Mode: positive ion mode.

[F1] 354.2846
strong (>30%): 59.0488 [C3H7O+] 117.0907 [C6H13O2+]
medium (5-30%): 57.0332 [C3H5O+] 175.1328 [C9H19O3+]
weak (<5%): 99.0801 101.0958 115.0750 135.1016 193.1439 233.1754 309.2296
Call: Likely formula C17H36O6 ([M+NH4]+, ion C17H40NO6+). Likely class: Organooxygen compounds. RT = 8.4 min.
Possible structures for C17H36O6 [M+NH4]+ (probability): CCOCC(C)OCC(C)OCC(C)OCC(C)OCC(C)O: 0.46; CCOC(C)COC(C)COC(C)COC(C)COC(C)CO: 0.29; none of these: 0.25

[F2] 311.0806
strong (>30%): 156.0112 [C6H6NO2S+] 156.0765 [C6H10N3O2+] 245.1030 [C12H13N4O2+] 311.0806 [C12H15N4O4S+ precursor]
medium (5-30%): 108.0441 [C6H6NO+] 155.0688 218.0227 [C6H8N3O4S+]
weak (<5%): 68.0492 154.0610 [C6H8N3O2+] 173.0583 230.0792 236.0332
Call: [M+H]+, C12H14N4O4S, COc1cc(NS(=O)(=O)c2ccc(N)cc2)nc(OC)n1, Sulfadimethoxine [level 2]. (Benzene and substituted derivatives). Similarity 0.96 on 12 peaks. RT = 9.0 min

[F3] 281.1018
strong (>30%): 149.0232 [C8H5O3+] 193.0494 [C10H9O4+] 281.1017 [C14H17O6+ precursor]
medium (5-30%): 255.0862 [C12H15O6+]
weak (<5%): 133.0283 [C8H5O2+]
Call: Ion formula probably C14H17O6+. RT = 7.9 min

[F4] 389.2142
strong (>30%): 389.2147 [C17H34NaO8+ precursor]
medium (5-30%): 331.2093 [C15H32NaO6+]
weak (<5%): 273.1674 [C12H26NaO5+] 332.2126
Call: Likely formula C17H34O8 ([M+Na]+, ion C17H34NaO8+). RT = 9.3 min.
Possible structures for C17H34O8 [M+Na]+ (probability): CC(O)COC(C)COC(C)COC(C)COC(C)COCC(=O)O (in silico): 0.09; CC(CO)OCC(C)OCC(C)OCC(C)OCC(C)OCC(=O)O (in silico): 0.07; none of these: 0.84

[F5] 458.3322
strong (>30%): 59.0489 [C3H7O+] 75.0437 [C3H7O2+] 133.0856 [C6H13O3+]
medium (5-30%): 57.0332 [C3H5O+] 73.0282 [C3H5O2+] 89.0594 [C4H9O2+] 91.0385 [C3H7O3+] 97.0642 [C6H9O+] 99.0798 [C6H11O+] 101.0594 [C5H9O2+] 103.0748 [C5H11O2+] 115.0751 [C6H11O2+] 117.0908 [C6H13O2+] 147.1012 [C7H15O3+] 191.1268 [C9H19O4+] 193.0486
weak (<5%): 131.0703 173.1161 [C9H17O3+]
Call: Likely formula C21H44O9 ([M+NH4]+, ion C21H48NO9+). RT = 9.6 min.
Possible structures for C21H44O9 [M+NH4]+ (probability): CC(O)COC(C)COCC(COCC(C)OCC(C)O)OCC(C)OCC(C)O: 0.19; CC(CO)OCC(C)OCC(C)OCC(C)OCC(C)OCC(C)OCC(O)CO: 0.11; none of these: 0.70

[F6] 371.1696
strong (>30%): 149.0232 [C8H5O3+] 189.0545 [C11H9O3+] 193.0494 [C10H9O4+] 255.0861 [C12H15O6+] 295.1174 [C15H19O6+]
medium (5-30%): 133.0282 [C8H5O2+] 207.0648 [C11H11O4+] 233.0808 309.1328 [C16H21O6+]
weak (<5%): 59.0489 251.0911
Call: Likely formula C18H26O8 ([M+H]+, ion C18H27O8+). Likely class: Benzene and substituted derivatives. RT = 10.0 min

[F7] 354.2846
strong (>30%): 59.0489 [C3H7O+] 117.0907 [C6H13O2+]
medium (5-30%): 57.0332 [C3H5O+] 99.0802 [C6H11O+] 175.1326 [C9H19O3+]
weak (<5%): 101.0957 115.0750 135.1014 193.1429
Call: Likely formula C17H36O6 ([M+NH4]+, ion C17H40NO6+). Likely class: Organooxygen compounds. RT = 8.4 min.
Possible structures for C17H36O6 [M+NH4]+ (probability): CCOCC(C)OCC(C)OCC(C)OCC(C)OCC(C)O: 0.46; CCOC(C)COC(C)COC(C)COC(C)COC(C)CO: 0.29; none of these: 0.25

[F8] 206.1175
strong (>30%): 178.1226 [C11H16NO+]
medium (5-30%): 149.0233 206.1176 [C12H16NO2+ precursor]
weak (<5%): 121.0647 122.0599 [C7H8NO+] 161.0961 179.1259
Call: Ion formula C12H16NO2+; adduct and structure open. RT = 9.4 min.
Possible structures for C12H17NO3 [M+H-H2O]+ (probability): 3-carbamoyladamantane-1-carboxylic acid, NC(=O)C12CC3CC(C1)CC(C(=O)O)(C3)C2: 0.11; none of these: 0.89

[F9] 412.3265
strong (>30%): 59.0489 [C3H7O+] 117.0908 [C6H13O2+]
medium (5-30%): 57.0333 [C3H5O+] 175.1327 [C9H19O3+]
weak (<5%): 99.0802 101.0958 115.0750 118.0941 135.1007
Call: Likely formula C20H42O7 ([M+NH4]+, ion C20H46NO7+). Likely class: Organooxygen compounds. RT = 10.0 min.
Possible structures for C20H42O7 [M+NH4]+ (probability): CCOC(C)COC(C)COC(C)COC(C)COC(C)COC(C)CO: 0.24; CCOCC(C)OCC(C)OCC(C)OCC(C)OCC(C)OCC(C)O: 0.20; none of these: 0.56

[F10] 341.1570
strong (>30%): 341.1568 [C15H26NaO7+ precursor]
medium (5-30%): 225.0732 [C9H14NaO5+] 255.0837 [C10H16NaO6+]
weak (<5%): 127.0727 139.0000 [C4H4NaO4+] 139.0726 [C6H12NaO2+] 157.0831 [C6H14NaO3+]
Call: Likely formula C15H26O7 ([M+Na]+, ion C15H26NaO7+). Likely class: Fatty Acyls. RT = 9.2 min.
Possible structures for C15H26O7 [M+Na]+ (probability): CCC(CO)(CO)COC(=O)C=CC(=O)OCC(C)(C)CO (in silico): 0.11; none of these: 0.89

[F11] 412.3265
strong (>30%): 59.0488 [C3H7O+] 117.0907 [C6H13O2+]
medium (5-30%): 57.0332 [C3H5O+] 99.0800 [C6H11O+] 175.1327 [C9H19O3+] 207.0625
weak (<5%): 58.8998 101.0956 115.0750 [C6H11O2+] 135.1016 208.0673 227.0538 233.1755
Call: Likely formula C20H42O7 ([M+NH4]+, ion C20H46NO7+). Likely class: Organooxygen compounds. RT = 9.9 min.
Possible structures for C20H42O7 [M+NH4]+ (probability): CCOC(C)COC(C)COC(C)COC(C)COC(C)COC(C)CO: 0.24; CCOCC(C)OCC(C)OCC(C)OCC(C)OCC(C)OCC(C)O: 0.20; none of these: 0.56

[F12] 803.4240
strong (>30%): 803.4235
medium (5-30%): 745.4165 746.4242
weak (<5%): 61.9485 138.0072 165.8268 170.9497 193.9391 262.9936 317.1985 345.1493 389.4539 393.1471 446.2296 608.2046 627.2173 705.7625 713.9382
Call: No annotation. RT = 8.4 min

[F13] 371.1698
strong (>30%): 149.0232 [C8H5O3+] 189.0545 [C11H9O3+] 193.0494 [C10H9O4+] 255.0861 [C12H15O6+] 295.1174 [C15H19O6+]
medium (5-30%): 133.0282 [C8H5O2+] 207.0650 [C11H11O4+] 233.0808 251.0911 [C13H15O5+] 309.1324 [C16H21O6+]
weak (<5%): 99.0075 157.0494
Call: Ion formula C18H27O8+; adduct and structure open. Likely class: Benzene and substituted derivatives. RT = 9.8 min

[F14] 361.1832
strong (>30%): 361.1830 [C15H30NaO8+ precursor]
medium (5-30%): 185.1146 [C8H18NaO3+] 303.1775 [C13H28NaO6+]
weak (<5%): 187.0575 [C6H12NaO5+] 199.0574 [C7H12NaO5+] 287.1452 331.1723 [C14H28NaO7+]
Call: Likely formula C15H30O8 ([M+Na]+, ion C15H30NaO8+). RT = 9.8 min

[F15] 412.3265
strong (>30%): 59.0489 [C3H7O+] 117.0908 [C6H13O2+]
medium (5-30%): 57.0332 [C3H5O+] 175.1327 [C9H19O3+]
weak (<5%): 60.0520 99.0801 101.0950 115.0751 118.0944 135.1006
Call: Likely formula C20H42O7 ([M+NH4]+, ion C20H46NO7+). Likely class: Organooxygen compounds. RT = 10.0 min.
Possible structures for C20H42O7 [M+NH4]+ (probability): CCOC(C)COC(C)COC(C)COC(C)COC(C)COC(C)CO: 0.24; CCOCC(C)OCC(C)OCC(C)OCC(C)OCC(C)OCC(C)O: 0.20; none of these: 0.56

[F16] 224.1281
strong (>30%): 178.1225 [C11H16NO+] 206.1174 [C12H16NO2+] 224.1275 [C12H18NO3+ precursor]
medium (5-30%): 122.0598 [C7H8NO+] 145.1012 [C11H13+] 163.1117 [C11H15O+] 180.1020 [C10H14NO2+]
weak (<5%): 93.0696 121.0647 [C8H9O+] 121.1010 135.1165 161.0961 [C11H13O+] 189.0911
Call: Ion formula C12H18NO3+; adduct and structure open. RT = 8.9 min

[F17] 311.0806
strong (>30%): 156.0112 [C6H6NO2S+] 156.0765 [C6H10N3O2+] 245.1029 [C12H13N4O2+] 311.0805 [C12H15N4O4S+ precursor]
medium (5-30%): 108.0441 [C6H6NO+] 155.0688 218.0227 [C6H8N3O4S+]
weak (<5%): 68.0492 154.0610 [C6H8N3O2+] 230.0791 236.0335
Call: C12H14N4O4S, seen as [M+H]+. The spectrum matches Sulfadimethoxine, COc1cc(NS(=O)(=O)c2ccc(N)cc2)nc(OC)n1 (MSI level 2). (Benzene and substituted derivatives). RT = 9.0 min

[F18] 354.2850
strong (>30%): 59.0489 [C3H7O+] 117.0909 [C6H13O2+]
medium (5-30%): 57.0333 [C3H5O+] 115.0753 [C6H11O2+] 175.1325 [C9H19O3+]
weak (<5%): 99.0801 101.0958 114.8823 116.0696 122.1424 142.1583 152.0167 166.7938 309.8457
Call: Likely formula C17H36O6 ([M+NH4]+, ion C17H40NO6+). Likely class: Organooxygen compounds. RT = 8.6 min.
Possible structures for C17H36O6 [M+NH4]+ (probability): CCOCC(C)OCC(C)OCC(C)OCC(C)OCC(C)O: 0.46; CCOC(C)COC(C)COC(C)COC(C)COC(C)CO: 0.29; none of these: 0.25

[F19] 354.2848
strong (>30%): 59.0489 [C3H7O+] 117.0907 [C6H13O2+]
medium (5-30%): 99.0795 [C6H11O+] 135.1008 [C6H15O3+] 175.1328 [C9H19O3+] 298.1633
weak (<5%): 57.0331 [C3H5O+] 100.0759 101.0956 [C6H13O+] 115.0747 [C6H11O2+] 117.8517 172.1547 193.1414
Call: Likely formula C17H36O6 ([M+NH4]+, ion C17H40NO6+). Likely class: Organooxygen compounds. RT = 8.3 min.
Possible structures for C17H36O6 [M+NH4]+ (probability): CCOCC(C)OCC(C)OCC(C)OCC(C)OCC(C)O: 0.46; CCOC(C)COC(C)COC(C)COC(C)COC(C)CO: 0.29; none of these: 0.25

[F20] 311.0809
strong (>30%): 156.0115 [C6H6NO2S+] 156.0768 [C6H10N3O2+] 245.1035 [C12H13N4O2+] 311.0812 [C12H15N4O4S+ precursor]
medium (5-30%): 108.0443 [C6H6NO+] 155.0691 [C8H11O3+] 218.0231 [C6H8N3O4S+]
weak (<5%): 68.0493 154.0614 [C6H8N3O2+] 230.0803 236.0337
Call: Putatively Sulfadimethoxine (C12H14N4O4S, [M+H]+): COc1cc(NS(=O)(=O)c2ccc(N)cc2)nc(OC)n1. (Benzene and substituted derivatives). RT = 9.1 min

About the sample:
Source given for the study: environmental samples
Instrument: Q Exactive
Study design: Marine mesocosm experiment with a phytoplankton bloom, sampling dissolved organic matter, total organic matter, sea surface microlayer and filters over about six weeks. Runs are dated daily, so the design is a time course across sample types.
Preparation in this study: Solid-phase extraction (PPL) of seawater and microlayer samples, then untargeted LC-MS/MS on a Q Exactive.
Setting: seaspray mesocosm
Material: filter
Extract: solid-phase extraction (PPL)
Study: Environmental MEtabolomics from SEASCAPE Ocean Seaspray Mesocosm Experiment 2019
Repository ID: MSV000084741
